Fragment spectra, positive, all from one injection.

{"Id": "S1", "Charge": "1+", "PrecMz": 183.1381, "mass_to_charge": [81.070, 83.086, 109.065, 113.964, 123.080, 127.076, 131.974, 141.959, 159.970, 183.138], "h": [4.0, 4.2, 4.4, 17.0, 2.3, 100.0, 4.1, 3.5, 2.3, 51.4], "ann": ["", "C6H11+ (loss of C5H8O2)", "C7H9O+ (loss of C4H10O)", "", "", "C7H11O2+ (loss of C4H8)", "", "", "", "C11H19O2+ precursor"]}
Assignment: Likely formula C11H18O2 ([M+H]+, ion C11H19O2+). Confidence 0.93. RT = 532 s

{"Id": "S2", "Charge": "1+", "PrecMz": 419.2433, "mass_to_charge": [79.055, 93.070, 107.086, 109.065, 125.096, 131.085, 135.081, 149.096, 151.075, 169.086], "h": [17.2, 21.4, 26.3, 96.3, 22.1, 21.8, 34.2, 100.0, 22.9, 35.1], "ann": ["C6H7+", "C7H9+", "C8H11+", "C7H9O+", "C8H13O+", "C10H11+", "C9H11O+", "C10H13O+", "C9H11O2+", "C9H13O3+"]}
Assignment: The ion is C24H35O6+. Confidence 1.00. RT = 533 s

{"Id": "S3", "Charge": "1+", "PrecMz": 454.2803, "mass_to_charge": [95.086, 107.086, 109.065, 131.086, 149.096, 169.087, 184.073, 217.123, 309.170, 341.199], "h": [34.5, 22.8, 50.2, 19.8, 100.0, 25.9, 21.5, 28.0, 70.6, 27.3], "ann": ["C7H11+", "C8H11+", "C7H9O+", "C10H11+", "C10H13O+", "C9H13O3+", "C9H12O4+•", "C14H17O2+", "C17H25O5+ (loss of C7H15NO2)", "C21H27NO3+•"]}
Assignment: The ion is C24H40NO7+. Confidence 1.00. RT = 534 s

{"Id": "S4", "Charge": "1+", "PrecMz": 328.2121, "mass_to_charge": [83.086, 149.096, 191.107, 201.164, 229.159, 247.170, 257.154, 275.165, 293.175, 311.186], "h": [18.5, 35.4, 14.8, 22.8, 60.3, 37.5, 27.8, 100.0, 71.7, 40.6], "ann": ["", "C10H13O+ (loss of C7H17NO4)", "", "", "C16H21O+ (loss of CH9NO4)", "C16H23O2+ (loss of CH7NO3)", "C17H21O2+ (loss of H9NO3)", "C17H23O3+ (loss of 2 H2O + NH3)", "C17H25O4+ (loss of H2O + NH3)", "C17H27O5+ (loss of NH3)"]}
Assignment: Level 3: related to the [M+NH4]+ ion of Isolactarorufin, CC1(C)CC2C(C1)C(C)(O)C13CC1(COC3=O)C2O, with +C2H4O (+44.0262 Da). Likely C17H26O5, observed as [M+NH4]+. The scaffold is a hypothesis. RT = 536 s

{"Id": "S5", "Charge": "1+", "PrecMz": 468.3324, "mass_to_charge": [81.070, 93.070, 95.086, 107.086, 109.065, 109.101, 121.101, 145.101, 236.149, 468.333], "h": [9.0, 10.8, 7.2, 7.9, 7.8, 9.1, 7.4, 7.8, 14.2, 100.0], "ann": ["C6H9+", "C7H9+", "C7H11+", "C8H11+", "C7H9O+", "C8H13+", "C9H13+", "C11H13+", "C10H22NO5+", "C26H46NO6+ precursor"]}
Assignment: Level 3: LDGTS 16:3 | C26H45NO6 | [M+H]+. The chain is known only by its carbons and double bonds. RT = 542 s

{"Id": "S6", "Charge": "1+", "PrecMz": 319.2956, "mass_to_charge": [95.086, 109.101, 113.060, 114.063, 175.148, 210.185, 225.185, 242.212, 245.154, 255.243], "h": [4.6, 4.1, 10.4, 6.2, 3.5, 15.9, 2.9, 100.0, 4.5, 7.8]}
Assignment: Not annotated. RT = 553 s

{"Id": "S7", "Charge": "1+", "PrecMz": 356.2433, "mass_to_charge": [90.055, 91.054, 95.086, 109.101, 219.138, 242.139, 249.185, 261.149, 279.160, 307.155], "h": [64.9, 100.0, 34.9, 20.4, 75.6, 44.2, 20.1, 21.9, 35.8, 27.5], "ann": ["C3H8NO2+", "C7H7+", "C7H11+", "C8H13+", "", "C12H20NO4+ (loss of C7H14O)", "C16H25O2+ (loss of C3H9NO3)", "C16H21O3+ (loss of C3H13NO2)", "C16H23O4+ (loss of C3H11NO)", ""]}
Assignment: The ion is C19H34NO5+. Confidence 1.00. RT = 554 s

{"Id": "S8", "Charge": "1+", "PrecMz": 509.2702, "mass_to_charge": [81.070, 86.097, 95.086, 104.107, 105.110, 132.102, 133.106, 139.016, 201.035, 309.243], "h": [2.7, 4.0, 2.4, 100.0, 21.5, 17.6, 4.7, 9.8, 4.9, 5.0], "ann": ["", "", "", "C5H14NO+", "", "C6H14NO2+", "", "", "", ""]}
Assignment: Level 4: C23H39ClF2N4O4 | [M+H]+. RT = 555 s

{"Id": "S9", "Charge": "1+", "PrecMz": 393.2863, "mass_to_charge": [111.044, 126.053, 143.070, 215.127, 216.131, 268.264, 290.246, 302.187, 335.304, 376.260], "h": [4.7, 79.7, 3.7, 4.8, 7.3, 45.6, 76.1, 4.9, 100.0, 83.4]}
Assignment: Unassigned. RT = 561 s

{"Id": "S10", "Charge": "1+", "PrecMz": 270.1701, "mass_to_charge": [79.054, 81.070, 85.065, 109.065, 127.075, 149.060, 158.190, 235.169, 253.180], "h": [1.3, 9.5, 87.2, 11.8, 100.0, 2.7, 1.3, 1.2, 1.3], "ann": ["", "C6H9+ (loss of C8H15NO4)", "C5H9O+ (loss of C9H15NO3)", "C7H9O+ (loss of C7H15NO3)", "C7H11O2+ (loss of C7H13NO2)", "", "", "", ""]}
Assignment: Precursor ion composition C14H24NO4+; no structure assigned. RT = 564 s

{"Id": "S11", "Charge": "1+", "PrecMz": 271.1330, "mass_to_charge": [119.086, 141.070, 159.081, 187.075, 187.111, 195.081, 213.128, 239.069, 253.122, 271.133], "h": [9.1, 17.6, 8.7, 100.0, 11.9, 55.8, 9.0, 14.3, 8.8, 94.5], "ann": ["C9H11+ (loss of C8H8O3)", "C11H9+ (loss of C6H10O3)", "C11H11O+ (loss of C6H8O2)", "C12H11O2+ (loss of C5H8O)", "C13H15O+ (loss of C4H4O2)", "C14H11O+ (loss of C3H8O2)", "C15H17O+ (loss of C2H2O2)", "", "C17H17O2+ (loss of H2O)", "C17H19O3+ precursor"]}
Assignment: The ion is C17H19O3+. Confidence 1.00. RT = 566 s

{"Id": "S12", "Charge": "1+", "PrecMz": 368.3009, "mass_to_charge": [81.070, 89.060, 95.086, 107.085, 109.101, 133.086, 315.195, 319.190, 333.206, 351.275], "h": [22.6, 100.0, 27.9, 23.7, 21.8, 55.2, 31.6, 21.3, 32.9, 42.9], "ann": ["C6H9+", "C4H9O2+", "C7H11+", "C8H11+", "C8H13+", "C6H13O3+", "", "", "", "C18H39O6+ (loss of NH3)"]}
Assignment: Likely formula C18H38O6 ([M+NH4]+, ion C18H42NO6+). Confidence 0.94. RT = 568 s.
Ranked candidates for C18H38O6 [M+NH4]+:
  3,6,9,12,15-Pentaoxatricosan-1-ol, CCCCCCCCOCCOCCOCCOCCOCCO, p=0.37
  CCC(C)CCCCOCCOCCOCCOCCOCCO, p=0.03
  not listed, p=0.60

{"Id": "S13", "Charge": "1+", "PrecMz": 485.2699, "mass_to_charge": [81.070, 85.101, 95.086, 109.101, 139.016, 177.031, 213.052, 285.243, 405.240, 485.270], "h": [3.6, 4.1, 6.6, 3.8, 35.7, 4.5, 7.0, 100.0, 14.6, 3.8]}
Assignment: No annotation. RT = 569 s

{"Id": "S14", "Charge": "1+", "PrecMz": 425.2695, "mass_to_charge": [81.070, 89.060, 93.070, 95.049, 95.086, 105.070, 107.086, 109.101, 119.086, 121.065], "h": [18.9, 32.0, 19.8, 22.7, 17.0, 100.0, 17.8, 59.3, 14.5, 29.4], "ann": ["C6H9+", "", "C7H9+", "C6H7O+", "C7H11+", "C8H9+", "C8H11+", "C8H13+", "C9H11+", "C8H9O+"]}
Assignment: Likely formula C27H36O4 ([M+H]+, ion C27H37O4+). Confidence 0.82. RT = 571 s

{"Id": "S15", "Charge": "1+", "PrecMz": 612.3745, "mass_to_charge": [87.044, 89.060, 105.070, 121.065, 131.086, 133.086, 147.081, 165.091, 177.112, 269.154], "h": [12.9, 97.1, 91.5, 100.0, 12.2, 67.2, 18.7, 14.8, 14.9, 20.9], "ann": ["C4H7O2+", "C4H9O2+", "C8H9+", "C8H9O+", "C10H11+", "C6H13O3+", "C10H11O+", "C10H13O2+", "C8H17O4+", "C18H21O2+"]}
Assignment: Likely formula C32H50O10 ([M+NH4]+, ion C32H54NO10+). Confidence 0.90. RT = 572 s.
Ranked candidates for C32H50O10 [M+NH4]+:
  CC(c1ccccc1)c1ccc(OCCOCCOCCOCCOCCOCCOCCOCCOCCO)cc1 (in silico), p=0.09
  OCCOCCOCCOCCOCCOCCOCCOCCOCCOc1ccccc1CCc1ccccc1 (in silico), p=0.03
  not listed, p=0.88

{"Id": "S16", "Charge": "1+", "PrecMz": 524.3220, "mass_to_charge": [89.060, 105.070, 121.065, 133.086, 147.081, 165.091, 177.112, 209.117, 269.154, 403.233], "h": [82.2, 90.2, 100.0, 55.8, 15.6, 25.8, 13.7, 11.3, 18.0, 17.6], "ann": ["", "C8H9+", "C8H9O+", "", "C10H11O+", "C10H13O2+", "", "C12H17O3+", "C18H21O2+", "C20H35O8+ (loss of C8H11N)"]}
Assignment: Best ion formula, uncertain: C28H46NO8+. Confidence 0.57. RT = 572 s

{"Id": "S17", "Charge": "1+", "PrecMz": 656.4008, "mass_to_charge": [87.044, 89.060, 105.070, 121.065, 131.086, 133.086, 147.081, 177.112, 269.154, 492.333], "h": [14.1, 100.0, 92.3, 93.4, 16.2, 69.3, 18.4, 16.3, 23.4, 17.4], "ann": ["C4H7O2+", "C4H9O2+", "C8H9+", "C8H9O+", "C10H11+", "C6H13O3+", "C10H11O+", "C8H17O4+", "C18H21O2+", "C28H46NO6+ (loss of C6H12O5)"]}
Assignment: Likely formula C34H54O11 ([M+NH4]+, ion C34H58NO11+). Confidence 0.97. RT = 573 s.
Ranked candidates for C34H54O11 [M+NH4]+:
  CC(c1ccccc1)c1ccc(OCCOCCOCCOCCOCCOCCOCCOCCOCCOCCO)cc1 (in silico), p=0.08
  CC(c1ccccc1)c1ccccc1OCCOCCOCCOCCOCCOCCOCCOCCOCCOCCO (in silico), p=0.03
  not listed, p=0.89

{"Id": "S18", "Charge": "1+", "PrecMz": 480.2958, "mass_to_charge": [89.060, 105.070, 121.065, 133.086, 147.081, 165.091, 177.112, 209.117, 269.154, 359.207], "h": [81.8, 98.4, 100.0, 57.7, 15.8, 40.2, 13.5, 15.2, 16.9, 43.9], "ann": ["", "C8H9+", "C8H9O+", "", "C10H11O+", "C10H13O2+", "", "C12H17O3+", "", "C18H31O7+ (loss of C8H11N)"]}
Assignment: The ion is C26H42NO7+. Confidence 0.93. RT = 573 s

{"Id": "S19", "Charge": "1+", "PrecMz": 436.2696, "mass_to_charge": [89.060, 93.070, 105.070, 121.065, 133.086, 147.081, 165.091, 209.117, 315.181, 419.245], "h": [60.6, 13.5, 100.0, 83.0, 50.5, 14.4, 39.7, 16.2, 78.0, 19.6], "ann": ["", "C7H9+", "C8H9+", "C8H9O+", "", "C10H11O+", "C10H13O2+", "C12H17O3+", "C16H27O6+ (loss of C8H11N)", ""]}
Assignment: Likely formula C24H34O6 ([M+NH4]+, ion C24H38NO6+). Confidence 0.97. RT = 574 s

{"Id": "S20", "Charge": "1+", "PrecMz": 356.2435, "mass_to_charge": [95.049, 95.086, 99.081, 109.101, 127.076, 145.086, 177.128, 289.180, 321.206, 339.218], "h": [28.3, 16.0, 11.8, 13.6, 100.0, 21.4, 19.5, 11.9, 14.7, 21.4], "ann": ["C6H7O+", "C7H11+", "C6H11O+", "C8H13+", "C7H11O2+", "C7H13O3+", "C12H17O+ (loss of C7H17NO4)", "C18H25O3+ (loss of CH9NO2)", "C19H29O4+ (loss of H2O + NH3)", "C19H31O5+ (loss of NH3)"]}
Assignment: The ion is C19H34NO5+. Confidence 1.00. RT = 578 s

{"Id": "S21", "Charge": "1+", "PrecMz": 524.3585, "mass_to_charge": [81.070, 93.070, 95.086, 105.070, 107.086, 109.101, 119.086, 133.101, 135.081, 524.357], "h": [13.9, 10.9, 17.5, 12.0, 14.8, 13.7, 15.9, 13.2, 14.6, 100.0], "ann": ["C6H9+", "C7H9+", "C7H11+", "C8H9+", "C8H11+", "C8H13+", "C9H11+", "C10H13+", "C9H11O+", "C29H50NO7+ precursor"]}
Assignment: The ion is C29H50NO7+. Confidence 0.97. RT = 579 s

{"Id": "S22", "Charge": "1+", "PrecMz": 310.2015, "mass_to_charge": [99.044, 140.107, 149.096, 158.118, 191.107, 219.102, 265.180, 275.164, 275.201, 293.175], "h": [19.3, 88.7, 8.7, 9.4, 10.5, 7.4, 100.0, 7.7, 7.6, 7.8], "ann": ["C5H7O2+", "", "C10H13O+ (loss of C7H15NO3)", "C8H16NO2+ (loss of C9H12O2)", "C12H15O2+ (loss of C5H13NO2)", "", "C16H25O3+ (loss of CH3NO)", "C17H23O3+ (loss of H2O + NH3)", "", "C17H25O4+ (loss of NH3)"]}
Assignment: The ion is C17H28NO4+. Confidence 1.00. RT = 582 s

{"Id": "S23", "Charge": "1+", "PrecMz": 286.2015, "mass_to_charge": [95.086, 109.101, 135.081, 149.133, 193.159, 195.138, 237.148, 251.201, 254.112, 269.175], "h": [12.2, 18.0, 10.9, 8.3, 9.5, 100.0, 11.8, 21.3, 8.6, 99.3], "ann": ["C7H11+ (loss of C8H17NO4)", "C8H13+ (loss of C7H15NO4)", "C9H11O+ (loss of C6H17NO3)", "C11H17+ (loss of C4H11NO4)", "C13H21O+ (loss of C2H7NO3)", "C12H19O2+ (loss of C3H9NO2)", "C14H21O3+ (loss of CH7NO)", "", "", "C15H25O4+ (loss of NH3)"]}
Assignment: The ion is C15H28NO4+. Confidence 1.00. RT = 585 s

{"Id": "S24", "Charge": "1+", "PrecMz": 493.3530, "mass_to_charge": [81.070, 87.044, 95.086, 107.086, 109.101, 121.101, 123.117, 133.101, 241.143, 285.243], "h": [75.2, 55.2, 85.3, 39.0, 100.0, 38.7, 42.9, 35.0, 49.4, 44.3], "ann": ["C6H9+", "C4H7O2+", "C7H11+", "C8H11+", "C8H13+", "C9H13+", "C9H15+", "C10H13+", "C13H21O4+", "C17H33O3+"]}
Assignment: Best ion formula, uncertain: C29H49O6+. Confidence 0.81. RT = 589 s

{"Id": "S25", "Charge": "1+", "PrecMz": 409.2953, "mass_to_charge": [81.070, 95.086, 99.081, 107.086, 109.101, 121.101, 151.148, 177.164, 195.175, 213.185], "h": [52.5, 100.0, 41.7, 51.4, 42.8, 52.7, 59.2, 72.4, 66.5, 62.3], "ann": ["C6H9+", "C7H11+", "C6H11O+", "C8H11+", "C8H13+", "C9H13+", "C11H19+", "C13H21+", "C13H23O+", "C13H25O2+ (loss of C11H16O3)"]}
Assignment: The ion is C24H41O5+. Confidence 0.99. RT = 589 s

{"Id": "S26", "Charge": "1+", "PrecMz": 620.3640, "mass_to_charge": [83.086, 97.101, 125.096, 213.112, 227.128, 383.207, 401.218, 415.233, 429.249, 585.328], "h": [32.8, 39.1, 68.9, 74.5, 100.0, 62.6, 53.9, 51.0, 43.6, 44.1], "ann": ["C6H11+", "C7H13+", "C8H13O+", "C11H17O4+", "C12H19O4+", "C20H31O7+", "C20H33O8+", "C21H35O8+", "C22H37O8+ (loss of C8H17NO4)", "C30H49O11+ (loss of H2O + NH3)"]}
Assignment: Likely formula C30H50O12 ([M+NH4]+, ion C30H54NO12+). Confidence 1.00. RT = 592 s

{"Id": "S27", "Charge": "1+", "PrecMz": 434.3266, "mass_to_charge": [81.070, 85.065, 93.070, 95.086, 109.101, 112.112, 119.086, 133.101, 416.316, 434.328], "h": [17.7, 16.3, 17.2, 20.1, 16.3, 100.0, 16.2, 15.3, 25.7, 73.1], "ann": ["C6H9+", "C5H9O+", "C7H9+", "C7H11+", "C8H13+", "C7H14N+", "C9H11+", "C10H13+", "C26H42NO3+ (loss of H2O)", "C26H44NO4+ precursor"]}
Assignment: The ion is C26H44NO4+. Confidence 0.99. RT = 597 s

{"Id": "S28", "Charge": "1+", "PrecMz": 419.2797, "mass_to_charge": [85.065, 93.070, 95.086, 107.086, 109.101, 135.081, 149.096, 181.122, 209.117, 419.281], "h": [10.2, 10.2, 12.3, 14.4, 11.3, 14.2, 11.5, 29.5, 38.1, 100.0], "ann": ["C5H9O+", "C7H9+", "C7H11+", "C8H11+", "C8H13+", "C9H11O+", "C10H13O+", "C11H17O2+", "C12H17O3+", "C25H39O5+ precursor"]}
Assignment: The ion is C25H39O5+. Confidence 1.00. RT = 597 s

{"Id": "S29", "Charge": "1+", "PrecMz": 634.3802, "mass_to_charge": [97.101, 125.096, 153.091, 171.102, 189.112, 227.128, 397.223, 415.233, 429.249, 599.343], "h": [41.6, 60.8, 15.2, 20.8, 33.5, 100.0, 43.6, 29.2, 54.6, 22.9], "ann": ["C7H13+", "C8H13O+", "C9H13O2+", "C9H15O3+", "C9H17O4+", "C12H19O4+", "C21H33O7+", "C21H35O8+", "C22H37O8+", "C31H51O11+ (loss of H2O + NH3)"]}
Assignment: Likely formula C31H52O12 ([M+NH4]+, ion C31H56NO12+). Confidence 0.99. RT = 599 s

{"Id": "S30", "Charge": "1+", "PrecMz": 179.1431, "mass_to_charge": [105.070, 107.086, 109.065, 119.086, 121.101, 123.081, 133.101, 137.096, 161.133, 179.143], "h": [9.4, 10.2, 8.9, 7.7, 20.2, 16.5, 9.8, 8.0, 8.4, 100.0], "ann": ["C8H9+ (loss of C4H10O)", "C8H11+ (loss of C4H8O)", "C7H9O+ (loss of C5H10)", "C9H11+ (loss of C3H8O)", "C9H13+ (loss of C3H6O)", "C8H11O+ (loss of C4H8)", "C10H13+ (loss of C2H6O)", "C9H13O+ (loss of C3H6)", "C12H17+ (loss of H2O)", "C12H19O+ precursor"]}
Assignment: The ion is C12H19O+. Confidence 1.00. RT = 599 s

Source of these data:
Source given for the study: Ocean Environmental Samples
Instrument: Q Exactive
Method: Q Exactive
Study: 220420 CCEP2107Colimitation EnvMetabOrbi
Keywords: Ocean
